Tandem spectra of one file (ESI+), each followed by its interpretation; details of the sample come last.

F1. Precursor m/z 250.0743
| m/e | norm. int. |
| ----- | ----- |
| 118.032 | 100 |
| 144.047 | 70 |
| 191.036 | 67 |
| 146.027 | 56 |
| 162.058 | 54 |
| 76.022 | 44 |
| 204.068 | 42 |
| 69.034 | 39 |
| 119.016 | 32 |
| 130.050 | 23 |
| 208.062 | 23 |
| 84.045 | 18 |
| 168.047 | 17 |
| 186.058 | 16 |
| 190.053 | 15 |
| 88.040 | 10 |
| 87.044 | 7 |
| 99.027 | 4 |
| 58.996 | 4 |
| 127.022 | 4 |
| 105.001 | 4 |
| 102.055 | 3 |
Likely formula C9H15NO5S ([M+H]+, ion C9H16NO5S+). Likely class: Carboxylic acids and derivatives. Estimated probability 1.00. Eluted at 8.7 min.
Chance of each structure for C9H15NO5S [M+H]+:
0.35 CC(=O)NC(CSCC(C)C(=O)O)C(=O)O
0.26 3-[(2R)-2-acetamido-2-carboxyethyl]sulfanylbutanoic acid, CC(=O)NC(CSC(C)CC(=O)O)C(=O)O
0.39 not listed
Fragment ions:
m/z 58.996 C2H3S+
m/z 69.034 C4H5O+
m/z 76.022 C2H6NS+
m/z 84.045 C4H6NO+
m/z 87.044 C4H7O2+
m/z 88.040 C3H6NO2+
m/z 99.027 C5H7S+
m/z 118.032 C4H8NOS+
m/z 119.016 C4H7O2S+
m/z 130.050 C5H8NO3+
m/z 144.047 C6H10NOS+
m/z 146.027 C5H8NO2S+
m/z 162.058 C6H12NO2S+ (C3H4O3 lost)
m/z 168.047 C8H10NOS+ (CH6O4 lost)
m/z 186.058 C8H12NO2S+ (CH2O2 + H2O lost)
m/z 190.053 C7H12NO3S+ (C2H4O2 lost)
m/z 191.036 C7H11O4S+ (C2H5NO lost)
m/z 204.068 C8H14NO3S+ (CH2O2 lost)
m/z 208.062 C7H14NO4S+ (C2H2O lost)

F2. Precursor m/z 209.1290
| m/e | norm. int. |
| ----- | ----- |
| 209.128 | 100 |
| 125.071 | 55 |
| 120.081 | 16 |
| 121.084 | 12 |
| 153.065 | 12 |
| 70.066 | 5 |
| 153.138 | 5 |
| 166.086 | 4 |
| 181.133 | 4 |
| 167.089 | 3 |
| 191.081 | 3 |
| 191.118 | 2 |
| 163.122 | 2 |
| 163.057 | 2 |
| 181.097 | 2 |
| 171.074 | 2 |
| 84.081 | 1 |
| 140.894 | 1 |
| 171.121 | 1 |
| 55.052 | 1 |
Ion formula C11H17N2O2+; adduct and structure open. Estimated probability 0.99. Eluted at 8.7 min.
Fragment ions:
m/z 70.066 C4H8N+
m/z 120.081 C8H10N+ (C3H7NO2 lost)
m/z 125.071 C6H9N2O+ (C5H8O lost)
m/z 153.065 C7H9N2O2+ (C4H8 lost)
m/z 153.138 C9H17N2+ (C2O2 lost)
m/z 166.086 C9H12NO2+ (C2H5N lost)
m/z 181.133 C10H17N2O+ (CO lost)
m/z 191.118 C11H15N2O+ (H2O lost)
m/z 209.128 precursor

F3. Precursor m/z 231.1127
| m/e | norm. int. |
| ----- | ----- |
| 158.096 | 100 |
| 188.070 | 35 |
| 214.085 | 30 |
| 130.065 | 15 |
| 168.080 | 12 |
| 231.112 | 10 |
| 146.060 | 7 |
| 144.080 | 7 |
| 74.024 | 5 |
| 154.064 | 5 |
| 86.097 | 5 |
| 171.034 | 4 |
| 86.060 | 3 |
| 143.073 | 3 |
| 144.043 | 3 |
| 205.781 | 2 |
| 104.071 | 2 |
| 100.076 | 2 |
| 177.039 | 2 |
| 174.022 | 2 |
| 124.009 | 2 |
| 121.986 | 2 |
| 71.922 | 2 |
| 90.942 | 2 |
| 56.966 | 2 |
[M+H]+, C13H14N2O2, CC1NC(C(=O)O)Cc2c1[nH]c1ccccc21, Tetrahydroharman-3-carboxylic acid [level 2]. Eluted at 8.7 min.
Fragment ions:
m/z 74.024 C2H4NO2+
m/z 130.065 C9H8N+ indolylmethyl (quinolinium)
m/z 144.080 C10H10N+ (C3H5NO2 lost)
m/z 146.060 C9H8NO+ (C4H7NO lost)
m/z 154.064 C11H8N+ (C2H7NO2 lost)
m/z 158.096 C11H12N+ (C2H3NO2 lost)
m/z 168.080 C12H10N+ (CH5NO2 lost)
m/z 188.070 C11H10NO2+ (C2H5N lost)
m/z 214.085 C13H12NO2+ (NH3 lost)
m/z 231.112 precursor

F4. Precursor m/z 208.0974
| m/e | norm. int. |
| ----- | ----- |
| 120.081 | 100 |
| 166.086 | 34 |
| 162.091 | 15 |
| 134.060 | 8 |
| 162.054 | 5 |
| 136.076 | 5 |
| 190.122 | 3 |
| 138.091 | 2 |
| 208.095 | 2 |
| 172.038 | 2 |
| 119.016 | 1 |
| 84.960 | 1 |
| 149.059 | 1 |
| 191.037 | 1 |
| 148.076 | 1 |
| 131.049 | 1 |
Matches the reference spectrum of N-acetylphenylalanine. Formula C11H13NO3, ion [M+H]+, structure CC(=O)NC(Cc1ccccc1)C(=O)O. No standard was run, so an isomer is possible. Eluted at 8.7 min.
Fragment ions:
m/z 120.081 C8H10N+ phenylalanine immonium
m/z 131.049 C9H7O+ (C2H7NO2 lost)
m/z 149.059 C9H9O2+ (*C(Cc1ccccc1)C(=O)O)
m/z 162.091 C10H12NO+ (CH2O2 lost)
m/z 166.086 C9H12NO2+ (C2H2O lost)
m/z 208.095 precursor

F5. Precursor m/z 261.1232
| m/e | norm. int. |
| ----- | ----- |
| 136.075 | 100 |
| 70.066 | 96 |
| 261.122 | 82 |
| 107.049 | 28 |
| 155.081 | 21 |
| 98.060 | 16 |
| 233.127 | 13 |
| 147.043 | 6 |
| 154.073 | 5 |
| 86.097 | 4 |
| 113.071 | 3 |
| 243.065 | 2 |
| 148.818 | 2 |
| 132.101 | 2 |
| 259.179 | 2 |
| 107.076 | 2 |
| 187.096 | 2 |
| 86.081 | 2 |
Putatively cyclo(tyrosyl-prolyl) (C14H16N2O3, [M+H]+): O=C1C(Cc2ccc(O)cc2)N=C(O)C2CCCN12. Eluted at 8.7 min.
Fragment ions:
m/z 70.066 C4H8N+ pyrrolinium (proline/pyrrolidine immonium)
m/z 98.060 C5H8NO+
m/z 107.049 C7H7O+ hydroxybenzyl
m/z 113.071 C5H9N2O+
m/z 136.075 C8H10NO+ tyrosine immonium
m/z 147.043 C9H7O2+
m/z 155.081 C7H11N2O2+ (*C1N=C(O)C2CCCN2C1=O)
m/z 233.127 C13H17N2O2+ (CO lost)
m/z 261.122 precursor

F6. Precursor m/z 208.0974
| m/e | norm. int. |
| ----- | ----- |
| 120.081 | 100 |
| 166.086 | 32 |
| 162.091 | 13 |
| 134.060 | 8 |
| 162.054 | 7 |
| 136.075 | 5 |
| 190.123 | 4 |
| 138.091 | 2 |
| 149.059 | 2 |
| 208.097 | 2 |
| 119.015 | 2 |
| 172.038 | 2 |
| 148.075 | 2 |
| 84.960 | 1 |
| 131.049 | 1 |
C11H13NO3, seen as [M+H]+. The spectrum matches N-acetylphenylalanine, CC(=O)NC(Cc1ccccc1)C(=O)O (MSI level 2). No standard was run, so an isomer is possible. Eluted at 8.7 min.
Fragment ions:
m/z 120.081 C8H10N+ phenylalanine immonium
m/z 131.049 C9H7O+ (C2H7NO2 lost)
m/z 149.059 C9H9O2+ (*C(Cc1ccccc1)C(=O)O)
m/z 162.091 C10H12NO+ (CH2O2 lost)
m/z 166.086 C9H12NO2+ (C2H2O lost)
m/z 208.097 precursor

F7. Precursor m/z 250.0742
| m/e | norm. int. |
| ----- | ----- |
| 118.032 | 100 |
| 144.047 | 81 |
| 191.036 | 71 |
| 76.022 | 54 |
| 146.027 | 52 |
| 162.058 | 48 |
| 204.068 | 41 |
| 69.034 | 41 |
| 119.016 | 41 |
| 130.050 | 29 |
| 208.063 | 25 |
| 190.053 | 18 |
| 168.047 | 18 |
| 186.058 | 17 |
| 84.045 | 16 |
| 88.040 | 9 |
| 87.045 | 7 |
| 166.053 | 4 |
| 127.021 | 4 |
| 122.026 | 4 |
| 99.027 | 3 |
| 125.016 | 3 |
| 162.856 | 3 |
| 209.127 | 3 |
Likely formula C9H15NO5S ([M+H]+, ion C9H16NO5S+). Estimated probability 1.00. Eluted at 8.7 min.
Chance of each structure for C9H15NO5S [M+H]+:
0.35 CC(=O)NC(CSCC(C)C(=O)O)C(=O)O
0.26 3-[(2R)-2-acetamido-2-carboxyethyl]sulfanylbutanoic acid, CC(=O)NC(CSC(C)CC(=O)O)C(=O)O
0.39 not listed
Fragment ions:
m/z 69.034 C4H5O+
m/z 76.022 C2H6NS+
m/z 84.045 C4H6NO+
m/z 87.045 C4H7O2+
m/z 88.040 C3H6NO2+
m/z 118.032 C4H8NOS+
m/z 119.016 C4H7O2S+
m/z 127.021 C6H7OS+
m/z 130.050 C5H8NO3+
m/z 144.047 C6H10NOS+
m/z 146.027 C5H8NO2S+
m/z 162.058 C6H12NO2S+ (C3H4O3 lost)
m/z 166.053 C5H12NO3S+ (C4H4O2 lost)
m/z 168.047 C8H10NOS+ (CH6O4 lost)
m/z 186.058 C8H12NO2S+ (CH2O2 + H2O lost)
m/z 190.053 C7H12NO3S+ (C2H4O2 lost)
m/z 191.036 C7H11O4S+ (C2H5NO lost)
m/z 204.068 C8H14NO3S+ (CH2O2 lost)
m/z 208.063 C7H14NO4S+ (C2H2O lost)

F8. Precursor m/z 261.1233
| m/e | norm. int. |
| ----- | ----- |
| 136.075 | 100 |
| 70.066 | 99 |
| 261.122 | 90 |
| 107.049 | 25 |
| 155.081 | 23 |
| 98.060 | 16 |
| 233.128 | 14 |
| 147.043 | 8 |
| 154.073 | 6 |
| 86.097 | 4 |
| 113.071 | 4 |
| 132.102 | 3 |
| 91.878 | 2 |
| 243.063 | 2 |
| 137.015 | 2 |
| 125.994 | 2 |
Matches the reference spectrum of cyclo(tyrosyl-prolyl). Formula C14H16N2O3, ion [M+H]+, structure O=C1C(Cc2ccc(O)cc2)N=C(O)C2CCCN12. No standard was run, so an isomer is possible. Eluted at 8.7 min.
Fragment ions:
m/z 70.066 C4H8N+ pyrrolinium (proline/pyrrolidine immonium)
m/z 98.060 C5H8NO+
m/z 107.049 C7H7O+ hydroxybenzyl
m/z 113.071 C5H9N2O+
m/z 136.075 C8H10NO+ tyrosine immonium
m/z 147.043 C9H7O2+
m/z 155.081 C7H11N2O2+ (*C1N=C(O)C2CCCN2C1=O)
m/z 233.128 C13H17N2O2+ (CO lost)
m/z 261.122 precursor

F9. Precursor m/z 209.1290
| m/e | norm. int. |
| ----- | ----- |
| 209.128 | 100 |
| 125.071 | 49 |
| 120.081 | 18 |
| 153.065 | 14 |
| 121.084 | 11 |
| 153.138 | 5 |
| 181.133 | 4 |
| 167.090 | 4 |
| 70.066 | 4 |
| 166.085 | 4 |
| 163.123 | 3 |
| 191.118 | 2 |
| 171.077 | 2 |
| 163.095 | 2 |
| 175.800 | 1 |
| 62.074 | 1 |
Tentative composition C11H17N2O2+. Estimated probability 0.63. Eluted at 8.7 min.
Fragment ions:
m/z 70.066 C4H8N+
m/z 120.081 C8H10N+ (C3H7NO2 lost)
m/z 125.071 C6H9N2O+ (C5H8O lost)
m/z 153.065 C7H9N2O2+ (C4H8 lost)
m/z 153.138 C9H17N2+ (C2O2 lost)
m/z 163.123 C10H15N2+ (CH2O2 lost)
m/z 166.085 C9H12NO2+ (C2H5N lost)
m/z 181.133 C10H17N2O+ (CO lost)
m/z 209.128 precursor

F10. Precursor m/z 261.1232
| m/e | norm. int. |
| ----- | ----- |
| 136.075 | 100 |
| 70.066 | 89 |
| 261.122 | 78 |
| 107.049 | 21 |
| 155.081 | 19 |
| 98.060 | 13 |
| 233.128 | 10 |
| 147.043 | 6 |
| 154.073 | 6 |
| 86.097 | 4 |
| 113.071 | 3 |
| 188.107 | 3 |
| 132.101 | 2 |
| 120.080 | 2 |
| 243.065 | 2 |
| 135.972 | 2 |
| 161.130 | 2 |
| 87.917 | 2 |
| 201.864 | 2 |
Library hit: cyclo(tyrosyl-prolyl); C14H16N2O3; [M+H]+; O=C1C(Cc2ccc(O)cc2)N=C(O)C2CCCN12. A positional isomer or stereoisomer could give the same spectrum. Eluted at 8.7 min.
Fragment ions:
m/z 70.066 C4H8N+ pyrrolinium (proline/pyrrolidine immonium)
m/z 98.060 C5H8NO+
m/z 107.049 C7H7O+ hydroxybenzyl
m/z 113.071 C5H9N2O+
m/z 136.075 C8H10NO+ tyrosine immonium
m/z 147.043 C9H7O2+
m/z 155.081 C7H11N2O2+ (*C1N=C(O)C2CCCN2C1=O)
m/z 188.107 C12H14NO+ (C2H3NO2 lost)
m/z 233.128 C13H17N2O2+ (CO lost)
m/z 261.122 precursor

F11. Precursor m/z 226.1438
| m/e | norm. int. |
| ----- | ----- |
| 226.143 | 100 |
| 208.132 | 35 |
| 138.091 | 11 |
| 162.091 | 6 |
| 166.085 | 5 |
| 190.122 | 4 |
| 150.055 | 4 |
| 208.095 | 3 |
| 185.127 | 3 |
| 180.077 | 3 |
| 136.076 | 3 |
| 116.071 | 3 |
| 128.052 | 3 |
Likely formula C12H19NO3 ([M+H]+, ion C12H20NO3+). Estimated probability 0.93. Eluted at 8.7 min.
Fragment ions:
m/z 116.071 C5H10NO2+
m/z 136.076 C8H10NO+ (C4H10O2 lost)
m/z 138.091 C8H12NO+ (C4H8O2 lost)
m/z 162.091 C10H12NO+ (C2H8O2 lost)
m/z 166.085 C9H12NO2+ (C3H8O lost)
m/z 190.122 C12H16NO+ (2 H2O lost)
m/z 208.132 C12H18NO2+ (H2O lost)
m/z 226.143 precursor

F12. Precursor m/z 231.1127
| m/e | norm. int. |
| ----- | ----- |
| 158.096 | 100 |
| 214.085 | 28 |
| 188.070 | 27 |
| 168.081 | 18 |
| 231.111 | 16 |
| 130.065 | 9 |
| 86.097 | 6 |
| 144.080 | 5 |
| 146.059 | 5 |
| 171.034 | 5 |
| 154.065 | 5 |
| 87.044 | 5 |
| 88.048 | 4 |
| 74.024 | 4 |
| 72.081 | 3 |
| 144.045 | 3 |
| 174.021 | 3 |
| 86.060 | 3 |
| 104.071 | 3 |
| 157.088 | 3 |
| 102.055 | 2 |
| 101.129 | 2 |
[M+H]+ of Tetrahydroharman-3-carboxylic acid (C13H14N2O2); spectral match. CC1NC(C(=O)O)Cc2c1[nH]c1ccccc21 A positional isomer or stereoisomer could give the same spectrum. Eluted at 8.7 min.
Fragment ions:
m/z 74.024 C2H4NO2+
m/z 102.055 C4H8NO2+
m/z 130.065 C9H8N+ indolylmethyl (quinolinium)
m/z 144.080 C10H10N+ (C3H5NO2 lost)
m/z 146.059 C9H8NO+ (C4H7NO lost)
m/z 154.065 C11H8N+ (C2H7NO2 lost)
m/z 158.096 C11H12N+ (C2H3NO2 lost)
m/z 168.081 C12H10N+ (CH5NO2 lost)
m/z 188.070 C11H10NO2+ (C2H5N lost)
m/z 214.085 C13H12NO2+ (NH3 lost)
m/z 231.111 precursor

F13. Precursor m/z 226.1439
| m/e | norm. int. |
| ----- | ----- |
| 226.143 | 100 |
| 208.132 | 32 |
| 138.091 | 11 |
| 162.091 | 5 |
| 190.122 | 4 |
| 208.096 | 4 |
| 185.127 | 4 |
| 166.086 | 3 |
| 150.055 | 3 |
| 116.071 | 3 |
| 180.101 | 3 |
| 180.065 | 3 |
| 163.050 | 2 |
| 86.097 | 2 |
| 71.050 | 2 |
Likely formula C12H19NO3 ([M+H]+, ion C12H20NO3+). Estimated probability 0.94. Eluted at 8.7 min.
Fragment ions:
m/z 71.050 C4H7O+
m/z 86.097 C5H12N+
m/z 116.071 C5H10NO2+
m/z 138.091 C8H12NO+ (C4H8O2 lost)
m/z 162.091 C10H12NO+ (C2H8O2 lost)
m/z 166.086 C9H12NO2+ (C3H8O lost)
m/z 180.101 C10H14NO2+ (C2H6O lost)
m/z 190.122 C12H16NO+ (2 H2O lost)
m/z 208.132 C12H18NO2+ (H2O lost)
m/z 226.143 precursor

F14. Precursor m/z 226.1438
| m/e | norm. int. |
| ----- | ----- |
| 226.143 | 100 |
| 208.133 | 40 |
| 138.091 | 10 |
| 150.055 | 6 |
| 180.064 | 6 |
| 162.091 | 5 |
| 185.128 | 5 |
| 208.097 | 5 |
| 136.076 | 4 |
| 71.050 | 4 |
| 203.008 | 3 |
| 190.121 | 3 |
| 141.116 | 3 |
Likely formula C12H19NO3 ([M+H]+, ion C12H20NO3+). Estimated probability 0.93. Eluted at 8.7 min.
Fragment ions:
m/z 136.076 C8H10NO+ (C4H10O2 lost)
m/z 138.091 C8H12NO+ (C4H8O2 lost)
m/z 162.091 C10H12NO+ (C2H8O2 lost)
m/z 190.121 C12H16NO+ (2 H2O lost)
m/z 208.133 C12H18NO2+ (H2O lost)
m/z 226.143 precursor

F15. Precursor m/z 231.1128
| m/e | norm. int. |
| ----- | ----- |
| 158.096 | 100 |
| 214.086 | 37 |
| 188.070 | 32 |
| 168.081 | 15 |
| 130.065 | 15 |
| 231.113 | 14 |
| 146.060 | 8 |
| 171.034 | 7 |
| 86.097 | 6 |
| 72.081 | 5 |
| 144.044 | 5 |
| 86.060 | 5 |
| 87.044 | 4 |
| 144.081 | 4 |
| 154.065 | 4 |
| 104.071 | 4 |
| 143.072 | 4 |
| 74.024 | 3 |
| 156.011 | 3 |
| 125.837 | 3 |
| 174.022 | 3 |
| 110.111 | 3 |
Neutral formula C13H14N2O2 ([M+H]+); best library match Tetrahydroharman-3-carboxylic acid, SMILES CC1NC(C(=O)O)Cc2c1[nH]c1ccccc21. Eluted at 8.7 min.
Fragment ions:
m/z 74.024 C2H4NO2+
m/z 130.065 C9H8N+ indolylmethyl (quinolinium)
m/z 144.081 C10H10N+ (C3H5NO2 lost)
m/z 146.060 C9H8NO+ (C4H7NO lost)
m/z 154.065 C11H8N+ (C2H7NO2 lost)
m/z 158.096 C11H12N+ (C2H3NO2 lost)
m/z 168.081 C12H10N+ (CH5NO2 lost)
m/z 188.070 C11H10NO2+ (C2H5N lost)
m/z 214.086 C13H12NO2+ (NH3 lost)
m/z 231.113 precursor

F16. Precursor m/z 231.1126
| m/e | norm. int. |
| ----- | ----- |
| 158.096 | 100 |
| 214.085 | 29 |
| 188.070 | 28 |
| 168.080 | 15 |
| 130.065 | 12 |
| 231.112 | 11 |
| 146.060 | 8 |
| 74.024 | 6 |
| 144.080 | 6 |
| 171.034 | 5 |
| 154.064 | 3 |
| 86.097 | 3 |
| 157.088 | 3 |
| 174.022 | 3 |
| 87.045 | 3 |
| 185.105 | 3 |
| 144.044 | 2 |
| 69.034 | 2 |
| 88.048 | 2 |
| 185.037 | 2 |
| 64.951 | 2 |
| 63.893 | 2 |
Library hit: Tetrahydroharman-3-carboxylic acid; C13H14N2O2; [M+H]+; CC1NC(C(=O)O)Cc2c1[nH]c1ccccc21. No standard was run, so an isomer is possible. Eluted at 8.7 min.
Fragment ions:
m/z 74.024 C2H4NO2+
m/z 130.065 C9H8N+ indolylmethyl (quinolinium)
m/z 144.080 C10H10N+ (C3H5NO2 lost)
m/z 146.060 C9H8NO+ (C4H7NO lost)
m/z 154.064 C11H8N+ (C2H7NO2 lost)
m/z 158.096 C11H12N+ (C2H3NO2 lost)
m/z 168.080 C12H10N+ (CH5NO2 lost)
m/z 188.070 C11H10NO2+ (C2H5N lost)
m/z 214.085 C13H12NO2+ (NH3 lost)
m/z 231.112 precursor

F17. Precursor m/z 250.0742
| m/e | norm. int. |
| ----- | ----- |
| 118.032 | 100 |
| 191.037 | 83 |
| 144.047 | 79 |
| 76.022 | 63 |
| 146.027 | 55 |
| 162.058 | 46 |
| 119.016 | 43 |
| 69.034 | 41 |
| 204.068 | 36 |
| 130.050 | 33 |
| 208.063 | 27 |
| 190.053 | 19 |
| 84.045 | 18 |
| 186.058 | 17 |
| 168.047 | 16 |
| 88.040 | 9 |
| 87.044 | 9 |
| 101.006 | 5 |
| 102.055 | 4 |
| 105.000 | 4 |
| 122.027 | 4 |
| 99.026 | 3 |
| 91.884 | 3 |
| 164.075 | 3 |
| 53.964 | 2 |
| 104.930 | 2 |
Likely formula C9H15NO5S ([M+H]+, ion C9H16NO5S+). Estimated probability 1.00. Eluted at 8.7 min.
Chance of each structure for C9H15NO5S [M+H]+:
0.35 CC(=O)NC(CSCC(C)C(=O)O)C(=O)O
0.26 3-[(2R)-2-acetamido-2-carboxyethyl]sulfanylbutanoic acid, CC(=O)NC(CSC(C)CC(=O)O)C(=O)O
0.39 not listed
Fragment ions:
m/z 69.034 C4H5O+
m/z 76.022 C2H6NS+
m/z 84.045 C4H6NO+
m/z 87.044 C4H7O2+
m/z 88.040 C3H6NO2+
m/z 101.006 C4H5OS+
m/z 102.055 C4H8NO2+
m/z 105.000 C3H5O2S+
m/z 118.032 C4H8NOS+
m/z 119.016 C4H7O2S+
m/z 122.027 C3H8NO2S+
m/z 130.050 C5H8NO3+
m/z 144.047 C6H10NOS+
m/z 146.027 C5H8NO2S+
m/z 162.058 C6H12NO2S+ (C3H4O3 lost)
m/z 168.047 C8H10NOS+ (CH6O4 lost)
m/z 186.058 C8H12NO2S+ (CH2O2 + H2O lost)
m/z 190.053 C7H12NO3S+ (C2H4O2 lost)
m/z 191.037 C7H11O4S+ (C2H5NO lost)
m/z 204.068 C8H14NO3S+ (CH2O2 lost)
m/z 208.063 C7H14NO4S+ (C2H2O lost)

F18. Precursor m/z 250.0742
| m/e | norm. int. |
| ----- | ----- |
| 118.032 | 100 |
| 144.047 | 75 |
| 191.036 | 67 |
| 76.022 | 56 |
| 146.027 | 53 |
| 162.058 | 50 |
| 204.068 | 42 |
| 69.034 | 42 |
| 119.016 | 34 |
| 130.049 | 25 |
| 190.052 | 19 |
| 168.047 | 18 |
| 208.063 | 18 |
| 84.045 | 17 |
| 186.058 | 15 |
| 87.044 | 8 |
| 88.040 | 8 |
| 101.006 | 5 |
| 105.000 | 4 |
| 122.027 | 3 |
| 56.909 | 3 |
Likely formula C9H15NO5S ([M+H]+, ion C9H16NO5S+). Estimated probability 1.00. Eluted at 8.7 min.
Chance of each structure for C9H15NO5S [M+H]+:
0.35 CC(=O)NC(CSCC(C)C(=O)O)C(=O)O
0.26 3-[(2R)-2-acetamido-2-carboxyethyl]sulfanylbutanoic acid, CC(=O)NC(CSC(C)CC(=O)O)C(=O)O
0.39 not listed
Fragment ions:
m/z 69.034 C4H5O+
m/z 76.022 C2H6NS+
m/z 84.045 C4H6NO+
m/z 87.044 C4H7O2+
m/z 88.040 C3H6NO2+
m/z 101.006 C4H5OS+
m/z 105.000 C3H5O2S+
m/z 118.032 C4H8NOS+
m/z 119.016 C4H7O2S+
m/z 130.049 C5H8NO3+
m/z 144.047 C6H10NOS+
m/z 146.027 C5H8NO2S+
m/z 162.058 C6H12NO2S+ (C3H4O3 lost)
m/z 168.047 C8H10NOS+ (CH6O4 lost)
m/z 186.058 C8H12NO2S+ (CH2O2 + H2O lost)
m/z 190.052 C7H12NO3S+ (C2H4O2 lost)
m/z 191.036 C7H11O4S+ (C2H5NO lost)
m/z 204.068 C8H14NO3S+ (CH2O2 lost)
m/z 208.063 C7H14NO4S+ (C2H2O lost)

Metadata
Organism or sample type: Streptomyces coelicolor
MS platform: Diones UltiMate 3000
Preparation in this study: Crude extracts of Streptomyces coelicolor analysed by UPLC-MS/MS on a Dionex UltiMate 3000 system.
Project: Streptomyces data August 2019
